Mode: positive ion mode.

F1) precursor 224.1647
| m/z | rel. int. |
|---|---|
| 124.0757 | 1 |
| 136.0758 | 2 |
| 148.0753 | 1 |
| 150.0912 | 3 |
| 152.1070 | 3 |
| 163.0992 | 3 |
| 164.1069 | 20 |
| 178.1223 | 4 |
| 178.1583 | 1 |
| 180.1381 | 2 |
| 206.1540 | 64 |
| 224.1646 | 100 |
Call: C13H22NO2+; most likely C13H21NO2 as [M+H]+. No structure assigned. (p = 0.86). Observed at 8.0 min.
Peak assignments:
152.1070 C9H14NO+ loss of C4H8O
164.1069 C10H14NO+ loss of C3H8O
178.1223 C11H16NO+ loss of C2H6O
206.1540 C13H20NO+ loss of H2O
224.1646 C13H22NO2+ (precursor)

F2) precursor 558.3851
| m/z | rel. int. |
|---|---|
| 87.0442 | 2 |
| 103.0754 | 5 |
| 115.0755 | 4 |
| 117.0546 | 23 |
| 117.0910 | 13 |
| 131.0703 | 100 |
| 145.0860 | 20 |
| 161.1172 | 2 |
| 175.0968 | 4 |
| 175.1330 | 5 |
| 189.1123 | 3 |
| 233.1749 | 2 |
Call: C26H56NO11+; most likely C26H52O11 as [M+NH4]+. No structure assigned. (p = 0.94). Observed at 8.6 min.
Peak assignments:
103.0754 C5H11O2+
117.0546 C5H9O3+
117.0910 C6H13O2+
131.0703 C6H11O3+
145.0860 C7H13O3+
175.0968 C8H15O4+
175.1330 C9H19O3+

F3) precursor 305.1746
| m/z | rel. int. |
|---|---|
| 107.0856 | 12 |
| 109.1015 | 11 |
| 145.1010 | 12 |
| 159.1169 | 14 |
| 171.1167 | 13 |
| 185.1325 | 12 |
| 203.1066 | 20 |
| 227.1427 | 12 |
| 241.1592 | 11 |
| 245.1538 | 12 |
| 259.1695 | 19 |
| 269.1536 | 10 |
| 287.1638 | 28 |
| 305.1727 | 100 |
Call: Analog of parthenolide (C=C1C(=O)OC2C1CCC(C)=CCCC1(C)OC21); mass difference +56.0262, +C3H4O. (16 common, 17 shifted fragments) That gives C18H24O4 ([M+H]+). The link is tentative. Observed at 8.3 min.
Peak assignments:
107.0856 C8H11+
109.1015 C8H13+
145.1010 C11H13+
159.1169 C12H15+
171.1167 C13H15+
185.1325 C14H17+
203.1066 C13H15O2+
227.1427 C16H19O+ loss of C2H6O3
241.1592 C17H21O+ loss of CH2O2 + H2O
245.1538 C16H21O2+ loss of C2H4O2
259.1695 C17H23O2+ loss of CH2O2
269.1536 C18H21O2+ loss of 2 H2O
287.1638 C18H23O3+ loss of H2O
305.1727 C18H25O4+ (precursor)

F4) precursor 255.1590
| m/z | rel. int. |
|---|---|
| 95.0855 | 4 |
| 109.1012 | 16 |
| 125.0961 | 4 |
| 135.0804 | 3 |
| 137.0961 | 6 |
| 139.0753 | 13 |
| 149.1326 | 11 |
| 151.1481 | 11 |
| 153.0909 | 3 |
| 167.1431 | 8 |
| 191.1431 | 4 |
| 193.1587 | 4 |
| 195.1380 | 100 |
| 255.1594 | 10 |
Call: Ion formula C14H23O4+; adduct and structure open. (p = 0.99). Observed at 8.5 min.
Peak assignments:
95.0855 C7H11+
109.1012 C8H13+
125.0961 C8H13O+
137.0961 C9H13O+
139.0753 C8H11O2+
149.1326 C11H17+
151.1481 C11H19+
167.1431 C11H19O+ loss of C3H4O3
191.1431 C13H19O+ loss of CH2O2 + H2O
195.1380 C12H19O2+ loss of C2H4O2
255.1594 C14H23O4+ (precursor)

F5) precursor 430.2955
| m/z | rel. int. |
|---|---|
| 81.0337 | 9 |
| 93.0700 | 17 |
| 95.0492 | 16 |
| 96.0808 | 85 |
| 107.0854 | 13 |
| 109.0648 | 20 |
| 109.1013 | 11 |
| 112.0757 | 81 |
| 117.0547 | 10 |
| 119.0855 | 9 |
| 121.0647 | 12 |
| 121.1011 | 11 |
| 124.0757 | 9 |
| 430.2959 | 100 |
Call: Ion formula C26H40NO4+; adduct and structure open. (p = 1.00). Observed at 8.2 min.
Peak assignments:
81.0337 C5H5O+
93.0700 C7H9+
95.0492 C6H7O+
96.0808 C6H10N+
107.0854 C8H11+
109.0648 C7H9O+
109.1013 C8H13+
112.0757 C6H10NO+
117.0547 C5H9O3+
119.0855 C9H11+
121.0647 C8H9O+
121.1011 C9H13+
124.0757 C7H10NO+
430.2959 C26H40NO4+ (precursor)

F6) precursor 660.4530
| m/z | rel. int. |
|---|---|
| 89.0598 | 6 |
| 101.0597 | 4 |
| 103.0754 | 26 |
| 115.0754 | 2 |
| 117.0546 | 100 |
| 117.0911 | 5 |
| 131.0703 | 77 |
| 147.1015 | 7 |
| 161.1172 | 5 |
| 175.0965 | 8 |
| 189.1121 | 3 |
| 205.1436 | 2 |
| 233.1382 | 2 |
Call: C31H66NO13+; most likely C31H62O13 as [M+NH4]+. No structure assigned. (p = 0.99). Observed at 8.5 min.
Peak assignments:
89.0598 C4H9O2+
101.0597 C5H9O2+
103.0754 C5H11O2+
117.0546 C5H9O3+
117.0911 C6H13O2+
131.0703 C6H11O3+
147.1015 C7H15O3+
161.1172 C8H17O3+
175.0965 C8H15O4+

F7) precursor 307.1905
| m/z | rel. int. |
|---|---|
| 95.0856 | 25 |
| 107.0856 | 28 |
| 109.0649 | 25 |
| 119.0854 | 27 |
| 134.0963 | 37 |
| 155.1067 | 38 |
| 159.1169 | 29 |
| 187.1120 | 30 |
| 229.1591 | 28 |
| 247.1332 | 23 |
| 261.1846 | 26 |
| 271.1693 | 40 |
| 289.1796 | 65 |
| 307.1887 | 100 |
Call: Ion formula C18H27O4+; adduct and structure open. (p = 0.99). Observed at 8.3 min.
Peak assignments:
95.0856 C7H11+
107.0856 C8H11+
109.0649 C7H9O+
119.0854 C9H11+
155.1067 C9H15O2+
159.1169 C12H15+
187.1120 C13H15O+
229.1591 C16H21O+ loss of C2H6O3
247.1332 C15H19O3+ loss of C3H8O
261.1846 C17H25O2+ loss of CH2O2
271.1693 C18H23O2+ loss of 2 H2O
289.1796 C18H25O3+ loss of H2O
307.1887 C18H27O4+ (precursor)

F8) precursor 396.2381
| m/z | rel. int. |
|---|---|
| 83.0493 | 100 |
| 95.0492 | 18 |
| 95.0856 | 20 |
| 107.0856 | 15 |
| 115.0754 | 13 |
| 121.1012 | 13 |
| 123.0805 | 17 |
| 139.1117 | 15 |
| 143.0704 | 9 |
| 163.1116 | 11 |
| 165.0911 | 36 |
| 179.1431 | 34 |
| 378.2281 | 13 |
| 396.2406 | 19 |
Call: Ion formula C21H34NO6+; adduct and structure open. (p = 1.00). Observed at 8.2 min.
Peak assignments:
83.0493 C5H7O+
95.0492 C6H7O+
95.0856 C7H11+
107.0856 C8H11+
115.0754 C6H11O2+
121.1012 C9H13+
123.0805 C8H11O+
139.1117 C9H15O+
143.0704 C7H11O3+
163.1116 C11H15O+
165.0911 C10H13O2+
179.1431 C12H19O+
378.2281 C21H32NO5+ loss of H2O
396.2406 C21H34NO6+ (precursor)

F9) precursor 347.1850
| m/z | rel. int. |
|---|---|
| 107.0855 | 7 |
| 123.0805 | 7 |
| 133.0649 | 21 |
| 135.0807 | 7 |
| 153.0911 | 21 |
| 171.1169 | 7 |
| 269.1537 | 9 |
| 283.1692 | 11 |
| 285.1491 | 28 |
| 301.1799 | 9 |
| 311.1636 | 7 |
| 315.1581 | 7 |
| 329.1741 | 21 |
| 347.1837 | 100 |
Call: Ion formula C20H27O5+; adduct and structure open. (p = 1.00). Observed at 8.3 min.
Peak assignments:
107.0855 C8H11+
123.0805 C8H11O+
133.0649 C9H9O+
135.0807 C9H11O+
153.0911 C9H13O2+
171.1169 C13H15+
269.1537 C18H21O2+ loss of C2H6O3
283.1692 C19H23O2+ loss of CH2O2 + H2O
285.1491 C18H21O3+ loss of C2H6O2
301.1799 C19H25O3+ loss of CH2O2
311.1636 C20H23O3+ loss of 2 H2O
329.1741 C20H25O4+ loss of H2O
347.1837 C20H27O5+ (precursor)

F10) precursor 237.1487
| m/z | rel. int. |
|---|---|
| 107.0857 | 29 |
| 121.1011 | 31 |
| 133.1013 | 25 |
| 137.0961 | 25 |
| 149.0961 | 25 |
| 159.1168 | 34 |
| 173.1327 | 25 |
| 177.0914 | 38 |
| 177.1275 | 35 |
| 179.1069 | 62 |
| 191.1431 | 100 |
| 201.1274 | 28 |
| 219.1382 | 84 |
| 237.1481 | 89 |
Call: Level 3: related to the [M+H]+ ion of Damsin, C=C1C(=O)OC2C1CCC(C)C1CCC(=O)C12C, with -C (-12.0000 Da). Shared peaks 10, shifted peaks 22. Ion C14H21O3+, neutral C14H20O3. The formula is firmer than the structure. Observed at 8.3 min.
Peak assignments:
107.0857 C8H11+
121.1011 C9H13+
133.1013 C10H13+
137.0961 C9H13O+
149.0961 C10H13O+ loss of C4H8O2
159.1168 C12H15+ loss of C2H6O3
173.1327 C13H17+ loss of CH2O2 + H2O
177.0914 C11H13O2+ loss of C3H8O
177.1275 C12H17O+ loss of C2H4O2
179.1069 C11H15O2+ loss of C3H6O
191.1431 C13H19O+ loss of CH2O2
201.1274 C14H17O+ loss of 2 H2O
219.1382 C14H19O2+ loss of H2O
237.1481 C14H21O3+ (precursor)

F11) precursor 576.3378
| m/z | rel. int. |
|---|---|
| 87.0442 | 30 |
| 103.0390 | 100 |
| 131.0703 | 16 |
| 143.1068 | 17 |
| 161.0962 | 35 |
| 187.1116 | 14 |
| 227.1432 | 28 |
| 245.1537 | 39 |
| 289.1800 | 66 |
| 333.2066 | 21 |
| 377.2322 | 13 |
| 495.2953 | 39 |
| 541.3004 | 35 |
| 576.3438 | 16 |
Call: C28H50NO11+; most likely C28H46O11 as [M+NH4]+. No structure assigned. Likely class: Benzene and substituted derivatives. (p = 0.98). Observed at 8.4 min.
Peak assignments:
87.0442 C4H7O2+
103.0390 C4H7O3+
131.0703 C6H11O3+
143.1068 C8H15O2+
161.0962 C11H13O+
187.1116 C13H15O+
227.1432 C16H19O+
245.1537 C16H21O2+
289.1800 C18H25O3+
495.2953 C27H43O8+ loss of CH7NO3
541.3004 C28H45O10+ loss of H2O + NH3
576.3438 C28H50NO11+ (precursor)

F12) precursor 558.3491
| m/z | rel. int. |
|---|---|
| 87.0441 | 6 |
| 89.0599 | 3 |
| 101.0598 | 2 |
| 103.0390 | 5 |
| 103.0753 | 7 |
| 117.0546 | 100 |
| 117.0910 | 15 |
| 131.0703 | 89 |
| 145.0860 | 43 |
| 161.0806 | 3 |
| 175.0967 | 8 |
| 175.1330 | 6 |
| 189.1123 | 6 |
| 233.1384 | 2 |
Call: C25H52NO12+; most likely C25H48O12 as [M+NH4]+. No structure assigned. (p = 0.98). Observed at 8.1 min.
Peak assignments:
87.0441 C4H7O2+
103.0390 C4H7O3+
103.0753 C5H11O2+
117.0546 C5H9O3+
117.0910 C6H13O2+
131.0703 C6H11O3+
145.0860 C7H13O3+
175.0967 C8H15O4+
175.1330 C9H19O3+
189.1123 C9H17O4+

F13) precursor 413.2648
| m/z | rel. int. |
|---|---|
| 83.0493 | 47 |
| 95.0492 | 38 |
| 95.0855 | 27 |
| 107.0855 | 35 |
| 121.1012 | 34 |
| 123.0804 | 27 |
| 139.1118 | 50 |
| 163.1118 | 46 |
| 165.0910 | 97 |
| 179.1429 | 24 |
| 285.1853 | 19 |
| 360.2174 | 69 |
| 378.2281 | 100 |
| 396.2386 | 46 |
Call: Ion formula C21H37N2O6+; adduct and structure open. (p = 0.97). Observed at 8.2 min.
Peak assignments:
83.0493 C5H7O+
95.0492 C6H7O+
95.0855 C7H11+
107.0855 C8H11+
121.1012 C9H13+
123.0804 C8H11O+
139.1118 C9H15O+
163.1118 C11H15O+
165.0910 C10H13O2+
179.1429 C12H19O+
285.1853 C19H25O2+
360.2174 C21H30NO4+ loss of 2 H2O + NH3
378.2281 C21H32NO5+ loss of H2O + NH3
396.2386 C21H34NO6+ loss of NH3

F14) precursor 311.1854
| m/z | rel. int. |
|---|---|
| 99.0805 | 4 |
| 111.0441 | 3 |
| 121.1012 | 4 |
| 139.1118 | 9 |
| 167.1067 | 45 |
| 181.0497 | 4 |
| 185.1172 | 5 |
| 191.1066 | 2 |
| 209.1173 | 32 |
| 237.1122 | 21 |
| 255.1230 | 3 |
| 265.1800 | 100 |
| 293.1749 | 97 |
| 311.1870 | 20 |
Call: Ion formula C17H27O5+; adduct and structure open. (p = 0.94). Observed at 8.5 min.
Peak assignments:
99.0805 C6H11O+
139.1118 C9H15O+
167.1067 C10H15O2+
181.0497 C9H9O4+
185.1172 C10H17O3+
209.1173 C12H17O3+
237.1122 C13H17O4+ loss of C4H10O
265.1800 C16H25O3+ loss of CH2O2
293.1749 C17H25O4+ loss of H2O
311.1870 C17H27O5+ (precursor)

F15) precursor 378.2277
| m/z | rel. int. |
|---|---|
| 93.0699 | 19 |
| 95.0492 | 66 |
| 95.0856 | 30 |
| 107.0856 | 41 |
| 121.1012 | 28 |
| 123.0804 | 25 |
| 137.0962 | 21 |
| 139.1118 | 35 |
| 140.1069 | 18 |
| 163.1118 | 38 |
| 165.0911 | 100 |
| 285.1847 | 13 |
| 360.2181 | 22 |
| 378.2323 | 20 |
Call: Ion formula C21H32NO5+; adduct and structure open. (p = 0.97) May be an in-source fragment of F13. Observed at 8.2 min.
Peak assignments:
93.0699 C7H9+
95.0492 C6H7O+
95.0856 C7H11+
107.0856 C8H11+
121.1012 C9H13+
123.0804 C8H11O+
137.0962 C9H13O+
139.1118 C9H15O+
140.1069 C8H14NO+
163.1118 C11H15O+
165.0911 C10H13O2+
285.1847 C19H25O2+ loss of C2H7NO3
360.2181 C21H30NO4+ loss of H2O

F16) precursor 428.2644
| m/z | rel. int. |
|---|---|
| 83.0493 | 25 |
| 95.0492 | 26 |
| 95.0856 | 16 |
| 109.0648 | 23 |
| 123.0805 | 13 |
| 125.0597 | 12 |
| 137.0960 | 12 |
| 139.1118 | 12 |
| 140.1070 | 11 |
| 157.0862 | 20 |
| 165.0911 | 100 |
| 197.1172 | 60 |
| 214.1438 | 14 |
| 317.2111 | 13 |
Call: Ion formula C22H38NO7+; adduct and structure open. (p = 1.00). Observed at 8.5 min.
Peak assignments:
83.0493 C5H7O+
95.0492 C6H7O+
95.0856 C7H11+
109.0648 C7H9O+
123.0805 C8H11O+
125.0597 C7H9O2+
137.0960 C9H13O+
139.1118 C9H15O+
140.1070 C8H14NO+
157.0862 C8H13O3+
165.0911 C10H13O2+
197.1172 C11H17O3+
214.1438 C11H20NO3+
317.2111 C20H29O3+

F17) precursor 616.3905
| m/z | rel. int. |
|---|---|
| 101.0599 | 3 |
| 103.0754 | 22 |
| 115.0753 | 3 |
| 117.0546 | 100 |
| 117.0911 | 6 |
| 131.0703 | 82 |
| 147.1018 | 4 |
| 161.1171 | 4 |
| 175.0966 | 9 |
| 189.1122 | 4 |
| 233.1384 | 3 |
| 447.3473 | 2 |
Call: C28H58NO13+; most likely C28H54O13 as [M+NH4]+. No structure assigned. (p = 0.98). Observed at 8.2 min.
Peak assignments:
103.0754 C5H11O2+
117.0546 C5H9O3+
117.0911 C6H13O2+
131.0703 C6H11O3+
175.0966 C8H15O4+

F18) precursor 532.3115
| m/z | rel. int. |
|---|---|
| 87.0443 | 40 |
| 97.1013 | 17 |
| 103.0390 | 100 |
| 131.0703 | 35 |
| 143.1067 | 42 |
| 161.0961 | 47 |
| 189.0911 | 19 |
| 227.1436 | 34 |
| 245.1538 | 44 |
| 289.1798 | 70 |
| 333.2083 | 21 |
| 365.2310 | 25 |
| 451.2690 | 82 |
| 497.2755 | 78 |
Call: C26H46NO10+; most likely C26H42O10 as [M+NH4]+. No structure assigned. (p = 0.94). Observed at 8.4 min.
Peak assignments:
87.0443 C4H7O2+
97.1013 C7H13+
103.0390 C4H7O3+
131.0703 C6H11O3+
143.1067 C8H15O2+
161.0961 C11H13O+
189.0911 C12H13O2+
227.1436 C16H19O+
245.1538 C16H21O2+
289.1798 C18H25O3+
451.2690 C25H39O7+ loss of CH7NO3
497.2755 C26H41O9+ loss of H2O + NH3

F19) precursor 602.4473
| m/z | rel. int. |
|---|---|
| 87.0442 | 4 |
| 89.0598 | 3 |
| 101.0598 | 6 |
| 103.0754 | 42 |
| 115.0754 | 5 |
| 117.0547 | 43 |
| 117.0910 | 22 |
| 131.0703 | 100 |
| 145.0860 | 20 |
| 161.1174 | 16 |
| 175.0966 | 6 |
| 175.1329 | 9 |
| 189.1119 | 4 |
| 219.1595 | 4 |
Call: C29H64NO11+; most likely C29H60O11 as [M+NH4]+. No structure assigned. (p = 0.95). Observed at 8.5 min.
Peak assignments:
101.0598 C5H9O2+
103.0754 C5H11O2+
115.0754 C6H11O2+
117.0547 C5H9O3+
117.0910 C6H13O2+
131.0703 C6H11O3+
145.0860 C7H13O3+
161.1174 C8H17O3+
175.0966 C8H15O4+
175.1329 C9H19O3+
219.1595 C11H23O4+

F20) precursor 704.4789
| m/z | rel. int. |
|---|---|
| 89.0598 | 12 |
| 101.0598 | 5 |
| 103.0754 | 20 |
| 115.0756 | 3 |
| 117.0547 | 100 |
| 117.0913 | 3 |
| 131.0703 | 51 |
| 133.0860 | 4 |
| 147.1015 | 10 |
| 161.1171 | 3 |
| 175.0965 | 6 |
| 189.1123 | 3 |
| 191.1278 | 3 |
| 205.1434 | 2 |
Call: C33H70NO14+; most likely C33H66O14 as [M+NH4]+. No structure assigned. (p = 0.95). Observed at 8.5 min.
Peak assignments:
89.0598 C4H9O2+
101.0598 C5H9O2+
103.0754 C5H11O2+
117.0547 C5H9O3+
131.0703 C6H11O3+
147.1015 C7H15O3+
175.0965 C8H15O4+

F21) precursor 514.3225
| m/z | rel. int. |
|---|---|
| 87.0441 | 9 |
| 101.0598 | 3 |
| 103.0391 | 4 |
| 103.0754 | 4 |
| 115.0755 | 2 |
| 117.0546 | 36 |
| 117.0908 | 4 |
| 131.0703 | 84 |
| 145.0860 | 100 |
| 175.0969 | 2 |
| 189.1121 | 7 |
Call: C23H48NO11+; most likely C23H44O11 as [M+NH4]+. No structure assigned. (p = 0.97). Observed at 8.1 min.
Peak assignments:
87.0441 C4H7O2+
103.0754 C5H11O2+
117.0546 C5H9O3+
131.0703 C6H11O3+
145.0860 C7H13O3+
189.1121 C9H17O4+
Ranked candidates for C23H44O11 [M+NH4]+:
C=COCCOCCOCCOCCOCCOCCOCCOCCOCCC(=O)OCC, p=0.17
C=CCOCCOCCOCCOCCOCCOCCOCCOCCOCCC(=O)OC, p=0.04
something else, p=0.79

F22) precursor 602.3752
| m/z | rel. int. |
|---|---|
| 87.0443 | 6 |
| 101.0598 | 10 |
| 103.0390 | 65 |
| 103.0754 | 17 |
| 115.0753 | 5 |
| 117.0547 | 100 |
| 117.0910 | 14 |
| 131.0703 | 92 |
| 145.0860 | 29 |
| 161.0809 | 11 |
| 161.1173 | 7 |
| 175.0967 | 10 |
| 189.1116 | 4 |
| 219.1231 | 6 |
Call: C27H56NO13+; most likely C27H52O13 as [M+NH4]+. No structure assigned. (p = 0.98). Observed at 8.1 min.
Peak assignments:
87.0443 C4H7O2+
101.0598 C5H9O2+
103.0390 C4H7O3+
103.0754 C5H11O2+
115.0753 C6H11O2+
117.0547 C5H9O3+
117.0910 C6H13O2+
131.0703 C6H11O3+
145.0860 C7H13O3+
161.0809 C7H13O4+
161.1173 C8H17O3+
175.0967 C8H15O4+
189.1116 C9H17O4+
219.1231 C10H19O5+
Ranked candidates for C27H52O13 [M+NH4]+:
CCOC(=O)CCOCCOCCOCCOCCOCCOCCOCCOCCOCC(=O)OC(C)(C)C, p=0.15
CC(C)(C)OC(=O)CCOCCOCCOCCOCCOCCOCCOCCOCCOCCOCC=O, p=0.08
C=COCCOCCOCCOCCOCCOCCOCCOCCOCCOCCOCCC(=O)OCC, p=0.03
something else, p=0.74

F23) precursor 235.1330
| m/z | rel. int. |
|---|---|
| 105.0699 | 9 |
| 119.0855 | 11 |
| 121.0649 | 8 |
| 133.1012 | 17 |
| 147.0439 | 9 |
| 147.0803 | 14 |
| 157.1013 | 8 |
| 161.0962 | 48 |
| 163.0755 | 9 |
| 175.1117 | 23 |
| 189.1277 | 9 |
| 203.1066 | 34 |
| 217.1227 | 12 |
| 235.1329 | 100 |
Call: Ion formula C14H19O3+; adduct and structure open. (p = 1.00). Observed at 8.4 min.
Peak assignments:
105.0699 C8H9+
119.0855 C9H11+
121.0649 C8H9O+
133.1012 C10H13+
147.0439 C9H7O2+ loss of C5H12O
147.0803 C10H11O+ loss of C4H8O2
157.1013 C12H13+ loss of C2H6O3
161.0962 C11H13O+ loss of C3H6O2
163.0755 C10H11O2+ loss of C4H8O
175.1117 C12H15O+ loss of C2H4O2
189.1277 C13H17O+ loss of CH2O2
203.1066 C13H15O2+ loss of CH4O
217.1227 C14H17O2+ loss of H2O
235.1329 C14H19O3+ (precursor)

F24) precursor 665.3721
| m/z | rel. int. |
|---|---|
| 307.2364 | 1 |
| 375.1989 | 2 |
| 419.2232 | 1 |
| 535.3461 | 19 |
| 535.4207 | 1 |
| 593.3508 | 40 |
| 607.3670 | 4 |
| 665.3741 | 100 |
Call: C30H58NaO14+; most likely C30H58O14 as [M+Na]+. No structure assigned. This ion alone may not settle the call. (p = 0.91). Observed at 8.1 min.
Peak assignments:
375.1989 C16H32NaO8+
535.3461 C25H52NaO10+
593.3508 C27H54NaO12+ loss of C3H4O2
607.3670 C28H56NaO12+ loss of C2H2O2
665.3741 C30H58NaO14+ (precursor)

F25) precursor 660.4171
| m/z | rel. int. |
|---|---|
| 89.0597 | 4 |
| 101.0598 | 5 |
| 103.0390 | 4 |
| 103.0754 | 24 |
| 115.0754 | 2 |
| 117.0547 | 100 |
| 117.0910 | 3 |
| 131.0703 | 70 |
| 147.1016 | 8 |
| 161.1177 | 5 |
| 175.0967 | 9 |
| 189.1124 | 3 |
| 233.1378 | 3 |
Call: C30H62NO14+; most likely C30H58O14 as [M+NH4]+. No structure assigned. (p = 0.96). Observed at 8.2 min.
Peak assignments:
89.0597 C4H9O2+
101.0598 C5H9O2+
103.0754 C5H11O2+
117.0547 C5H9O3+
131.0703 C6H11O3+
147.1016 C7H15O3+
161.1177 C8H17O3+
175.0967 C8H15O4+

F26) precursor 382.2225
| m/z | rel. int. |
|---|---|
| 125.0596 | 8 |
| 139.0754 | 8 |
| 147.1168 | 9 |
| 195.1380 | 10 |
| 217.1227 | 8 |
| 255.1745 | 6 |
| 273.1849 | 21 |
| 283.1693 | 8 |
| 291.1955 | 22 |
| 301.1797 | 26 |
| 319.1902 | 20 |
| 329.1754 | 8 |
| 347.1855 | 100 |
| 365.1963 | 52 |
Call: C20H32NO6+; most likely C20H28O6 as [M+NH4]+. No structure assigned. (p = 0.99). Observed at 8.1 min.
Peak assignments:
125.0596 C7H9O2+
139.0754 C8H11O2+
147.1168 C11H15+
195.1380 C12H19O2+
217.1227 C14H17O2+
255.1745 C18H23O+
273.1849 C18H25O2+
283.1693 C19H23O2+ loss of CH9NO4
291.1955 C18H27O3+ loss of C2H5NO3
301.1797 C19H25O3+ loss of CH7NO3
319.1902 C19H27O4+ loss of CH5NO2
329.1754 C20H25O4+ loss of 2 H2O + NH3
347.1855 C20H27O5+ loss of H2O + NH3
365.1963 C20H29O6+ loss of NH3

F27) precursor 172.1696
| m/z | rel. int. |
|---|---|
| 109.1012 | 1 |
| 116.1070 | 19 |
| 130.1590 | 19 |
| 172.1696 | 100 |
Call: C10H22NO+; most likely C10H21NO as [M+H]+. No structure assigned. Likely class: Carboxylic acids and derivatives. (p = 0.98). Observed at 8.4 min.
Peak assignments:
109.1012 C8H13+ loss of C2H9NO
116.1070 C6H14NO+ loss of C4H8
130.1590 C8H20N+ loss of C2H2O
172.1696 C10H22NO+ (precursor)
Ranked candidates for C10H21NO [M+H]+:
N,N-Dibutylacetamide, CCCCN(CCCC)C(C)=O, p=0.17
something else, p=0.83

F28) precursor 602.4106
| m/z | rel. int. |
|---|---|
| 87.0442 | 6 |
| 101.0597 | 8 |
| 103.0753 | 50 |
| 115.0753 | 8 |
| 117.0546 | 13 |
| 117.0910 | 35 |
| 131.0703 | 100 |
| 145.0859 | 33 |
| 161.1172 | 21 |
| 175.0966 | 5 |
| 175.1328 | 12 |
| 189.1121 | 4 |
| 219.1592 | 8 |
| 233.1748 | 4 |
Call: C28H60NO12+; most likely C28H56O12 as [M+NH4]+. No structure assigned. (p = 0.98). Observed at 8.5 min.
Peak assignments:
87.0442 C4H7O2+
101.0597 C5H9O2+
103.0753 C5H11O2+
115.0753 C6H11O2+
117.0546 C5H9O3+
117.0910 C6H13O2+
131.0703 C6H11O3+
145.0859 C7H13O3+
161.1172 C8H17O3+
175.0966 C8H15O4+
175.1328 C9H19O3+
219.1592 C11H23O4+
233.1748 C12H25O4+

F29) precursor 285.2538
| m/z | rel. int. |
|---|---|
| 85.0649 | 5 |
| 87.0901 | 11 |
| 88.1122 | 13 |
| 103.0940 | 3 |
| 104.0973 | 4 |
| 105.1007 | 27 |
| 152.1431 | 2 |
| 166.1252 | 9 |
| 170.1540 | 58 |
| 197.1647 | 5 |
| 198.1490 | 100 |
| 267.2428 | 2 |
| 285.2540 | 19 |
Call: C16H33N2O2+; most likely C16H32N2O2 as [M+H]+. No structure assigned. (p = 0.99). Observed at 8.2 min.
Peak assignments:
85.0649 C5H9O+
88.1122 C5H14N+
170.1540 C10H20NO+
197.1647 C11H21N2O+ loss of C5H12O
198.1490 C11H20NO2+ loss of C5H13N
285.2540 C16H33N2O2+ (precursor)
Ranked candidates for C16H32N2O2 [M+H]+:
N,N'-dipentylhexanediamide, CCCCCNC(=O)CCCCC(=O)NCCCCC, p=0.10
something else, p=0.90

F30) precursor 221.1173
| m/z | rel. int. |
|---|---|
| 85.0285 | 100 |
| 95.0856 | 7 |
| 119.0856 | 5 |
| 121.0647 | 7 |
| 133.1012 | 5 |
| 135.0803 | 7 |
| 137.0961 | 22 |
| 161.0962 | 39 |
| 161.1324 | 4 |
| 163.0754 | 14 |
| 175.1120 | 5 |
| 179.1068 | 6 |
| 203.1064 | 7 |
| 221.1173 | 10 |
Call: Ion formula C13H17O3+; adduct and structure open. (p = 1.00). Observed at 8.2 min.
Peak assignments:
85.0285 C4H5O2+
95.0856 C7H11+
119.0856 C9H11+
121.0647 C8H9O+
133.1012 C10H13+ loss of C3H4O3
135.0803 C9H11O+ loss of C4H6O2
137.0961 C9H13O+ loss of C4H4O2
161.0962 C11H13O+ loss of C2H4O2
163.0754 C10H11O2+ loss of C3H6O
175.1120 C12H15O+ loss of CH2O2
179.1068 C11H15O2+ loss of C2H2O
203.1064 C13H15O2+ loss of H2O
221.1173 C13H17O3+ (precursor)

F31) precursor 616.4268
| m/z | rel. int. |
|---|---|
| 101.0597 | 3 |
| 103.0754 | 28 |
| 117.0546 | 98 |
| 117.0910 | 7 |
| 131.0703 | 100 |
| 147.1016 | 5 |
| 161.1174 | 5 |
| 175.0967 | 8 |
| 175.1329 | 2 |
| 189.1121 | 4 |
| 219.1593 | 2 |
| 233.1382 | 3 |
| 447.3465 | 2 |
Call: C29H62NO12+; most likely C29H58O12 as [M+NH4]+. No structure assigned. (p = 0.98). Observed at 8.6 min.
Peak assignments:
103.0754 C5H11O2+
117.0546 C5H9O3+
117.0910 C6H13O2+
131.0703 C6H11O3+
147.1016 C7H15O3+
161.1174 C8H17O3+
175.0967 C8H15O4+
189.1121 C9H17O4+

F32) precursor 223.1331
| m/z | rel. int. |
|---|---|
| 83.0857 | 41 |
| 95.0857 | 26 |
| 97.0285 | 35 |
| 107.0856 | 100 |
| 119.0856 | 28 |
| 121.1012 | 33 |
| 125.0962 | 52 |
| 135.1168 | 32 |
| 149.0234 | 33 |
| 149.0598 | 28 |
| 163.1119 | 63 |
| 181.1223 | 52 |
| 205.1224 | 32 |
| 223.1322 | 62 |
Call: Ion formula C13H19O3+; adduct and structure open. (p = 1.00). Observed at 8.3 min.
Peak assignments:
83.0857 C6H11+
95.0857 C7H11+
97.0285 C5H5O2+
107.0856 C8H11+
119.0856 C9H11+
121.1012 C9H13+
125.0962 C8H13O+ loss of C5H6O2
135.1168 C10H15+ loss of C3H4O3
149.0598 C9H9O2+ loss of C4H10O
163.1119 C11H15O+ loss of C2H4O2
181.1223 C11H17O2+ loss of C2H2O
205.1224 C13H17O2+ loss of H2O
223.1322 C13H19O3+ (precursor)

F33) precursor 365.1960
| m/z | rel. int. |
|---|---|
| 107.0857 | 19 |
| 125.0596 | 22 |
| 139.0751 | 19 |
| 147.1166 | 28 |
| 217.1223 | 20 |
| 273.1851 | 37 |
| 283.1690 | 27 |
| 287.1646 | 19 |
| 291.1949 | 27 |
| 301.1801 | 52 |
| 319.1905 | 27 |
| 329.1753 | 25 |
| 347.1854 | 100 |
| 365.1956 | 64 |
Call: Ion formula C20H29O6+; adduct and structure open. (p = 1.00). Observed at 8.1 min.
Peak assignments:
107.0857 C8H11+
125.0596 C7H9O2+
139.0751 C8H11O2+
147.1166 C11H15+
217.1223 C14H17O2+
273.1851 C18H25O2+ loss of C2H4O4
283.1690 C19H23O2+ loss of CH6O4
287.1646 C18H23O3+ loss of C2H6O3
291.1949 C18H27O3+ loss of C2H2O3
301.1801 C19H25O3+ loss of CH2O2 + H2O
319.1905 C19H27O4+ loss of CH2O2
329.1753 C20H25O4+ loss of 2 H2O
347.1854 C20H27O5+ loss of H2O
365.1956 C20H29O6+ (precursor)

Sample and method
Source given for the study: environmental samples
Acquired on: Q Exactive
Study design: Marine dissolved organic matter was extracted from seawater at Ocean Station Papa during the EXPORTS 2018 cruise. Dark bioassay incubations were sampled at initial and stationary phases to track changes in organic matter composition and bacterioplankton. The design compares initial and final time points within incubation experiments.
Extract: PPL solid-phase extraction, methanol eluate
Setting: dark incubation experiment
Material: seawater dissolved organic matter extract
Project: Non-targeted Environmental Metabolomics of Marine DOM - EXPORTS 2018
